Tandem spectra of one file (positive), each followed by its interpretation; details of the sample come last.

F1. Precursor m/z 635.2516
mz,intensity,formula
203.052,4,C6H12NaO6+
249.146,2,C13H22NaO3+
293.133,1,
311.146,4,C14H24NaO6+
411.198,17,C19H32NaO8+
455.187,1,
473.199,36,C20H34NaO11+
635.251,100,precursor
ID: C26H44NaO16+; most likely C26H44O16 as [M+Na]+. No structure assigned. Confidence 0.96. It comes off at 4.0 min.
Ranked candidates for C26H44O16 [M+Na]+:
  19% CC(CC=CCC(C)C(CC(=O)O)OC1OC(CO)C(O)C(O)C1O)C(CC(=O)O)OC1OC(CO)C(O)C(O)C1O
  81% something else

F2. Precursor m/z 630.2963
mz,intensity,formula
95.086,7,C7H11+
121.065,5,C8H9O+
139.075,3,
143.070,3,
147.117,2,
157.086,5,C8H13O3+
159.065,5,C7H11O4+
189.127,3,
193.122,6,C12H17O2+
207.138,6,C13H19O2+
211.133,12,C12H19O3+
217.122,26,C14H17O2+
229.143,10,C12H21O4+
235.133,64,C14H19O3+
253.143,100,C14H21O4+
271.154,28,C14H23O5+
289.164,47,C14H25O6+
ID: C26H48NO16+; most likely C26H44O16 as [M+NH4]+. No structure assigned. Confidence 0.99. It comes off at 4.0 min.

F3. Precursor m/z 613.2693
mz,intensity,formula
95.086,11,C7H11+
121.065,11,C8H9O+
139.075,5,C8H11O2+
143.070,6,C7H11O3+
157.086,9,C8H13O3+
159.065,8,C7H11O4+
175.112,5,C12H15O+
189.127,6,C13H17O+
193.122,12,C12H17O2+
199.112,6,C14H15O+
207.138,13,C13H19O2+
211.132,23,C12H19O3+
217.122,58,C14H17O2+
229.143,15,C12H21O4+
235.132,90,C14H19O3+
253.143,100,C14H21O4+
271.153,17,C14H23O5+
289.164,18,C14H25O6+
ID: Ion formula C26H45O16+; adduct and structure open. Class: Fatty Acyls. Confidence 0.97. It comes off at 4.0 min.

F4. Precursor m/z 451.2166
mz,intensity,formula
95.086,16,C7H11+
121.065,24,C8H9O+
139.075,9,C8H11O2+
143.070,10,C7H11O3+
147.117,9,C11H15+
157.086,11,C8H13O3+
159.065,11,C7H11O4+
175.112,10,C12H15O+
189.127,13,C13H17O+
193.122,23,C12H17O2+
199.111,13,C14H15O+
207.138,16,C13H19O2+
211.133,32,C12H19O3+
217.122,88,C14H17O2+
229.143,16,C12H21O4+
235.132,100,C14H19O3+
253.143,74,C14H21O4+
271.153,6,C14H23O5+
ID: C20H35O11+; most likely C20H34O11 as [M+H]+. No structure assigned. Confidence 0.96. It comes off at 4.0 min.
Ranked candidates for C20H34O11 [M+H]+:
  24% CC(CC=CCC(C)C(CC(=O)O)OC1OC(CO)C(O)C(O)C1O)C(O)CC(=O)O
  76% something else

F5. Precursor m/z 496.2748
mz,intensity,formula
85.029,25,C4H5O2+
95.086,6,C7H11+
97.029,10,C5H5O2+
105.018,45,C3H5O4+
107.086,7,C8H11+
109.028,10,C6H5O2+
121.101,14,C9H13+
123.117,24,C9H15+
127.039,40,C6H7O3+
135.116,5,C10H15+
137.132,6,C10H17+
145.049,19,C6H9O4+
177.164,100,C13H21+
195.174,42,C13H23O+
213.185,29,C13H25O2+
231.049,20,C9H11O7+
249.059,7,
425.215,5,
ID: C22H42NO11+; most likely C22H38O11 as [M+NH4]+. No structure assigned. Confidence 0.97. It comes off at 4.2 min.

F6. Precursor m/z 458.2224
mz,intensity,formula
57.034,2,
69.034,13,C4H5O+
69.070,34,C5H9+
85.029,11,C4H5O2+
87.044,26,C4H7O2+
87.081,36,C5H11O+
97.029,23,C5H5O2+
115.039,69,C5H7O3+
119.107,25,C6H15O2+
127.039,4,C6H7O3+
133.049,69,C5H9O4+
145.050,5,C6H9O4+
147.101,100,C7H15O3+
150.076,5,C5H12NO4+
193.049,3,
241.071,2,
ID: C18H36NO12+; most likely C18H32O12 as [M+NH4]+. No structure assigned. Confidence 0.99. It comes off at 4.3 min.

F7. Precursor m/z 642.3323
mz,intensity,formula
81.034,7,C5H5O+
83.086,8,C6H11+
85.029,53,C4H5O2+
87.008,15,C3H3O3+
95.086,22,C7H11+
97.029,19,C5H5O2+
97.101,6,C7H13+
105.018,100,C3H5O4+
109.029,21,C6H5O2+
109.101,37,C8H13+
123.117,46,C9H15+
127.039,92,C6H7O3+
137.133,15,C10H17+
145.049,51,C6H9O4+
179.179,84,C13H23+
197.190,99,C13H25O+
231.050,56,C9H11O7+
249.060,36,C9H13O8+
ID: C28H52NO15+; most likely C28H48O15 as [M+NH4]+. No structure assigned. Class: Prenol lipids. Confidence 0.99. It comes off at 4.3 min.

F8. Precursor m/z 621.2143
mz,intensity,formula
185.043,1,
205.047,8,C9H10NaO4+
216.982,1,
232.070,10,C11H13NaO4+•
233.078,1,
245.079,1,C12H14NaO4+
249.073,5,C11H14NaO5+
367.098,1,
381.115,20,C16H22NaO9+
393.116,3,C17H22NaO9+
395.132,15,C17H24NaO9+
395.210,1,
411.124,3,
459.162,27,C22H28NaO9+
459.325,1,
459.386,1,
591.198,1,
621.214,100,precursor
ID: C28H38NaO14+; most likely C28H38O14 as [M+Na]+. No structure assigned. Class: Lignan glycosides. Confidence 0.99. It comes off at 4.3 min.
Ranked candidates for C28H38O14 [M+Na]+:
  44% COc1cc(C=CCO)cc(OC)c1OC(CO)C(O)c1cc(OC)c(OC2OC(CO)C(O)C(O)C2O)c(OC)c1
  4% COc1cc(C(O)C(COC2OC(CO)C(O)C(O)C2O)Oc2c(OC)cc(CC=CO)cc2OC)cc(OC)c1O
  4% COc1cc(OC(CO)C(O)c2cc(OC)c(OC3OC(CO)C(O)C(O)C3O)c(OC)c2)c(OC)cc1C=CCO
  48% something else

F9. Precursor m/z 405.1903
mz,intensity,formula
107.049,2,
131.049,4,
137.060,3,
151.075,4,
161.059,6,C10H9O2+
163.075,21,C10H11O2+
167.070,100,C9H11O3+
177.091,3,
179.070,4,
181.086,6,C10H13O3+
187.075,3,
193.086,27,C11H13O3+
219.101,2,
233.117,3,
237.111,2,
323.127,4,
355.153,6,C21H23O5+ (loss of CH6O2)
ID: Ion formula C22H29O7+; adduct and structure open. Confidence 1.00. It comes off at 4.3 min.

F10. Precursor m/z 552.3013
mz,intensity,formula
85.029,19,C4H5O2+
93.070,11,C7H9+
95.086,7,C7H11+
99.081,41,C6H11O+
107.086,17,C8H11+
119.085,15,C9H11+
121.101,18,C9H13+
127.039,14,C6H7O3+
133.101,44,C10H13+
135.117,38,C10H15+
145.049,16,C6H9O4+
149.132,70,C11H17+
163.038,34,C9H7O3+
175.148,100,C13H19+
177.163,20,C13H21+
193.143,7,C9H21O4+
193.158,42,C13H21O+
211.169,89,C13H23O2+
ID: C25H46NO12+; most likely C25H42O12 as [M+NH4]+. No structure assigned. Confidence 0.94. It comes off at 4.3 min.
Ranked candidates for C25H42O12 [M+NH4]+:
  13% 3-hydroxy-beta-ionol 3-[glucosyl-(1->6)-glucoside], CC1=C(C=CC(C)O)C(C)(C)CC(OC2OC(COC3OC(CO)C(O)C(O)C3O)C(O)C(O)C2O)C1
  87% something else

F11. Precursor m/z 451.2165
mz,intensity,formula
95.086,16,C7H11+
109.065,7,C7H9O+
121.065,26,C8H9O+
139.075,8,C8H11O2+
143.070,11,C7H11O3+
147.117,9,C11H15+
157.086,10,C8H13O3+
159.065,11,C7H11O4+
175.112,9,C12H15O+
189.127,14,C13H17O+
193.122,22,C12H17O2+
199.112,12,C14H15O+
207.138,15,C13H19O2+
211.133,32,C12H19O3+
217.122,89,C14H17O2+
229.143,16,C12H21O4+
235.132,100,C14H19O3+
253.143,73,C14H21O4+
ID: C20H35O11+; most likely C20H34O11 as [M+H]+. No structure assigned. Confidence 0.95. It comes off at 4.4 min.
Ranked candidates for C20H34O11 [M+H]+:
  23% CC(CC=CCC(C)C(CC(=O)O)OC1OC(CO)C(O)C(O)C1O)C(O)CC(=O)O
  77% something else

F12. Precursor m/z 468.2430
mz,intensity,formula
95.086,11,C7H11+
121.065,12,C8H9O+
139.075,5,C8H11O2+
143.070,5,C7H11O3+
157.086,8,C8H13O3+
159.065,7,C7H11O4+
175.111,5,C12H15O+
189.127,6,C13H17O+
193.122,12,C12H17O2+
199.111,7,C14H15O+
207.138,11,C13H19O2+
211.133,22,C12H19O3+
217.122,57,C14H17O2+
229.143,14,C12H21O4+
235.132,90,C14H19O3+
253.143,100,C14H21O4+
271.153,16,C14H23O5+
289.164,17,C14H25O6+
ID: C20H38NO11+; most likely C20H34O11 as [M+NH4]+. No structure assigned. Confidence 0.99. It comes off at 4.4 min.

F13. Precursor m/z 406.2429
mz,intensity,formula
85.029,4,C4H5O2+
89.060,3,
109.101,2,
121.101,29,C9H13+
133.101,3,
139.112,2,
145.049,2,
147.117,2,
149.132,2,
163.148,4,
169.122,2,
173.132,6,C13H17+
191.143,38,C13H19O+
209.153,27,C13H21O2+
227.164,100,C13H23O3+
ID: C19H36NO8+; most likely C19H32O8 as [M+NH4]+. No structure assigned. Confidence 0.99. It comes off at 4.4 min.

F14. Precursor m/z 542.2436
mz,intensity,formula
69.034,2,
85.029,2,
109.029,2,
127.039,9,C6H7O3+
127.075,10,C7H11O2+
127.112,4,C8H15O+
137.096,3,
145.049,3,
155.106,58,C9H15O2+
183.101,10,C10H15O3+
201.112,88,C10H17O4+
317.159,11,C15H25O7+
327.144,3,
345.154,100,C16H25O8+
ID: C22H40NO14+; most likely C22H36O14 as [M+NH4]+. No structure assigned. Confidence 0.97. It comes off at 4.4 min.

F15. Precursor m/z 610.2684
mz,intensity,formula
125.060,19,C7H9O2+
143.070,45,C7H11O3+
145.101,9,C11H13+
147.117,5,C11H15+
151.075,6,C9H11O2+
157.086,10,C8H13O3+
163.111,17,C11H15O+
173.096,19,C12H13O+
187.112,18,C13H15O+
191.107,15,C12H15O2+
205.122,48,C13H17O2+
209.116,5,C12H17O3+
215.106,58,C14H15O2+
219.174,7,C15H23O+
223.133,10,C13H19O3+
233.117,100,C14H17O3+
251.127,71,C14H19O4+
269.138,77,C14H21O5+
ID: C26H44NO15+; most likely C26H40O15 as [M+NH4]+. No structure assigned. Confidence 0.97. It comes off at 4.4 min.

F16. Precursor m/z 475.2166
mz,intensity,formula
85.029,7,C4H5O2+
95.086,5,C7H11+
107.086,13,C8H11+
109.101,16,C8H13+
121.101,16,C9H13+
127.039,10,C6H7O3+
133.101,4,C10H13+
137.096,6,C9H13O+
139.111,5,C9H15O+
147.117,4,C11H15+
149.132,18,C11H17+
151.112,8,C10H15O+
163.148,15,C12H19+
169.122,6,C10H17O2+
173.132,11,C13H17+
191.143,77,C13H19O+
209.153,78,C13H21O2+
227.164,100,C13H23O3+
ID: Ion formula C22H35O11+; adduct and structure open. Confidence 1.00. It comes off at 4.4 min.

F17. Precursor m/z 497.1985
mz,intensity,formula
85.029,1,
105.018,2,C3H5O4+
127.039,2,
249.146,3,C13H22NaO3+
271.042,1,
289.052,3,C9H14NaO9+
393.186,2,
411.198,10,C19H32NaO8+ (loss of C3H2O3)
435.197,2,C21H32NaO8+ (loss of CH2O3)
453.209,42,C21H34NaO9+ (loss of CO2)
479.190,2,
497.199,100,precursor
ID: C22H34NaO11+; most likely C22H34O11 as [M+Na]+. No structure assigned. Confidence 0.94. It comes off at 4.4 min.

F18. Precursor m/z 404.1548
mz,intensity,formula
75.045,2,
91.055,37,C7H7+
137.060,14,C8H9O2+
141.018,6,C6H5O4+
151.075,4,
189.127,3,
193.086,100,C11H13O3+
207.138,7,C13H19O2+
211.096,32,C11H15O4+
ID: C17H26NO10+; most likely C17H22O10 as [M+NH4]+. No structure assigned. Class: Organooxygen compounds. Confidence 1.00. It comes off at 4.5 min.
Ranked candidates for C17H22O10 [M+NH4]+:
  7% O=C(Cc1ccccc1)OCC(CO)OC1OC(C(=O)O)C(O)C(O)C1O (in silico)
  4% O=C(Cc1ccccc1)OCC(O)COC1OC(C(=O)O)C(O)C(O)C1O (in silico)
  89% something else

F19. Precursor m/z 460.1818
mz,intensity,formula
69.034,11,C4H5O+
81.034,6,C5H5O+
85.029,74,C4H5O2+
87.008,10,C3H3O3+
97.029,21,C5H5O2+
99.045,9,C5H7O2+
105.018,47,C3H5O4+
109.029,31,C6H5O2+
127.039,82,C6H7O3+
137.060,100,C8H9O2+
145.049,45,C6H9O4+
159.029,22,C6H7O5+
168.102,10,C9H14NO2+
179.070,10,C10H11O3+
219.101,13,C13H15O3+
231.049,24,C9H11O7+
237.112,6,C13H17O4+
303.121,6,
ID: C20H30NO11+; most likely C20H26O11 as [M+NH4]+. No structure assigned. Confidence 0.99. It comes off at 4.6 min.

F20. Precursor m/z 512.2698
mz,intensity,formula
69.034,5,C4H5O+
81.071,3,C6H9+
85.029,5,C4H5O2+
87.045,7,C4H7O2+
97.029,12,C5H5O2+
105.070,4,
107.086,4,C8H11+
115.039,25,C5H7O3+
121.101,6,C9H13+
123.117,36,C9H15+
133.049,26,C5H9O4+
137.132,3,C10H17+
145.049,3,
147.117,37,C11H15+
150.076,3,
165.127,100,C11H17O+
183.138,48,C11H19O2+
201.148,30,
ID: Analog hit: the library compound | CC(C=CC1(O)C(C)CC(=O)CC1(C)C)OC1OC(COC2OCC(O)C(O)C2O)C(O)C(O)C1O | [M+NH4]+ | delta -26.0157 | -C2H2. (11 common, 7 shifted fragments) That gives C22H38O12 ([M+NH4]+). The formula is firmer than the structure. It comes off at 4.6 min.

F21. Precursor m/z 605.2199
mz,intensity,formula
163.039,1,C9H7O3+
185.043,1,C6H10NaO5+
189.052,5,C9H10NaO3+
232.070,8,C11H13NaO4+•
233.078,3,C11H14NaO4+
242.118,9,
245.078,2,C12H14NaO4+
259.144,6,
352.111,1,
365.121,7,C16H22NaO8+
379.135,19,C17H24NaO8+
381.699,1,
395.131,7,C17H24NaO9+
442.159,3,C22H27NaO8+•
443.166,19,C22H28NaO8+
574.199,1,
575.207,2,
605.219,100,precursor
ID: C28H38NaO13+; most likely C28H38O13 as [M+Na]+. No structure assigned. Confidence 0.97. It comes off at 4.7 min.
Ranked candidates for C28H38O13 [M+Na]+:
  16% COc1cc(C=CCO)cc(OC)c1OC(CO)Cc1cc(OC)c(OC2OC(CO)C(O)C(O)C2O)c(OC)c1 (in silico)
  7% COc1cc(C=CCO)cc(OC)c1OC(C)C(O)c1cc(OC)c(OC2OC(CO)C(O)C(O)C2O)c(OC)c1
  77% something else

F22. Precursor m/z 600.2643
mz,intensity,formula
161.060,8,C10H9O2+
167.070,100,C9H11O3+
193.086,21,C11H13O3+
205.086,3,
206.089,2,
211.096,19,C11H15O4+
ID: C28H42NO13+; most likely C28H38O13 as [M+NH4]+. No structure assigned. Confidence 0.99. It comes off at 4.7 min.
Ranked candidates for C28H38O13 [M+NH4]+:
  7% COc1cc(C=CCO)cc(OC)c1OC(CO)Cc1cc(OC)c(OC2OC(CO)C(O)C(O)C2O)c(OC)c1 (in silico)
  4% COc1cc(CC(COC2OC(CO)C(O)C(O)C2O)Oc2c(OC)cc(C=CCO)cc2OC)cc(OC)c1O (in silico)
  89% something else

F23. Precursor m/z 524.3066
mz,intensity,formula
69.034,9,
85.029,11,C4H5O2+
87.044,19,C4H7O2+
95.086,4,
97.029,24,C5H5O2+
115.039,57,C5H7O3+
121.101,4,C9H13+
127.039,5,C6H7O3+
133.049,55,C5H9O4+
145.049,8,C6H9O4+
150.076,10,C5H12NO4+
163.060,2,C6H11O5+
177.164,100,C13H21+
195.174,45,C13H23O+
277.092,4,C11H17O8+
295.102,3,C11H19O9+
309.206,6,
327.218,2,
ID: [M+NH4]+ of C24H42O11; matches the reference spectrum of OCC1(O)COC(OCC2OC(OC3CC(C)C(C=CC(C)O)C(C)(C)C3)C(O)C(O)C2O)C1O. Isomers are not excluded. Class: Prenol lipids. It comes off at 4.7 min.

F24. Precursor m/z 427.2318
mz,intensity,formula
55.055,13,C4H7+
71.050,11,C4H7O+
83.050,59,C5H7O+
119.086,8,C9H11+
121.065,7,C8H9O+
123.080,12,C8H11O+
133.101,8,C10H13+
135.080,100,C9H11O+
159.080,17,C11H11O+
161.096,34,C11H13O+
163.075,12,C10H11O2+
173.096,7,C12H13O+
179.107,6,C11H15O2+
203.142,7,C14H19O+
213.127,11,C15H17O+
231.138,37,C15H19O2+
249.148,44,C15H21O3+
267.157,6,
ID: C22H35O8+; most likely C22H34O8 as [M+H]+. No structure assigned. Class: Prenol lipids. Confidence 0.98. It comes off at 4.8 min.

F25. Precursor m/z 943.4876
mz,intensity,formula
71.050,6,C4H7O+
85.029,23,C4H5O2+
103.039,5,C4H7O3+
109.028,6,C6H5O2+
115.076,4,C6H11O2+
127.039,12,C6H7O3+
129.055,10,C6H9O3+
187.060,9,C8H11O5+
205.070,14,C8H13O6+
237.075,4,C12H13O5+
251.179,42,C19H23+
253.195,10,C19H25+
269.190,100,C19H25O+
287.200,11,C19H27O2+
395.295,4,
413.304,7,C27H41O3+
491.263,8,C27H39O8+
637.321,13,C33H49O12+
ID: C47H75O19+; most likely C47H74O19 as [M+H]+. No structure assigned. Confidence 0.97. It comes off at 4.8 min.

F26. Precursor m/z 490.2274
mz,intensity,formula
85.029,18,C4H5O2+
105.018,12,C3H5O4+
107.086,14,C8H11+
109.029,8,C6H5O2+
109.065,17,C7H9O+
121.101,8,C9H13+
123.081,21,C8H11O+
127.039,22,C6H7O3+
145.049,8,C6H9O4+
147.117,20,C11H15+
149.096,31,C10H13O+
151.075,27,C9H11O2+
165.127,34,C11H17O+
167.106,12,C10H15O2+
179.143,17,C12H19O+
189.127,21,C13H17O+
207.138,100,C13H19O2+
225.148,15,C13H21O3+
ID: C22H36NO11+; most likely C22H32O11 as [M+NH4]+. No structure assigned. Confidence 0.98. It comes off at 4.8 min.

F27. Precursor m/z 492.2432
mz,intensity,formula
85.029,31,C4H5O2+
87.008,7,C3H3O3+
97.029,10,C5H5O2+
99.044,5,C5H7O2+
105.018,37,C3H5O4+
109.029,13,C6H5O2+
121.101,26,C9H13+
127.039,43,C6H7O3+
145.049,23,C6H9O4+
159.029,9,C6H7O5+
163.148,4,
173.132,7,C13H17+
191.143,40,C13H19O+
209.153,35,C13H21O2+
213.039,5,C9H9O6+
227.164,100,C13H23O3+
231.050,16,C9H11O7+
249.060,5,C9H13O8+
ID: C22H38NO11+; most likely C22H34O11 as [M+NH4]+. No structure assigned. Confidence 0.95. It comes off at 4.8 min.

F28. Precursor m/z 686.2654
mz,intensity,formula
85.029,6,C4H5O2+
97.029,3,
105.018,3,
109.029,3,
127.039,9,C6H7O3+
133.065,3,
145.049,2,
159.029,2,
161.059,32,C10H9O2+
167.070,100,C9H11O3+
181.085,2,
193.086,77,C11H13O3+
205.086,5,C12H13O3+
211.096,30,C11H15O4+
231.049,2,
235.096,3,
253.107,2,
319.118,4,
ID: C31H44NO16+; most likely C31H40O16 as [M+NH4]+. No structure assigned. Confidence 0.95. It comes off at 4.9 min.

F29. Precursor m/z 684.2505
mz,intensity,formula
109.028,6,C6H5O2+
127.039,18,C6H7O3+
145.050,7,C6H9O4+
159.028,6,C6H7O5+
167.070,21,C9H11O3+
173.060,11,C11H9O2+
190.062,4,
205.086,100,C12H13O3+
217.085,20,C13H13O3+
231.049,4,C9H11O7+
235.096,27,C13H15O4+
247.096,8,C14H15O4+
265.107,47,C14H17O5+
330.109,12,C18H18O6+•
331.118,4,C18H19O6+
351.123,4,C21H19O5+
383.148,18,C22H23O6+
401.159,27,C22H25O7+
ID: C31H42NO16+; most likely C31H38O16 as [M+NH4]+. No structure assigned. Class: Lignan glycosides. Confidence 0.99. It comes off at 4.9 min.
Ranked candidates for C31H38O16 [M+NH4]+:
  22% COc1cc(C2OCC3C(c4cc(OC)c(OC5OC(COC(=O)CC(=O)O)C(O)C(O)C5O)c(OC)c4)OCC23)cc(OC)c1O (in silico)
  78% something else

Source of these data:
Organism or sample type: Senecio
MS platform: Orbitrap Fusion
Sample: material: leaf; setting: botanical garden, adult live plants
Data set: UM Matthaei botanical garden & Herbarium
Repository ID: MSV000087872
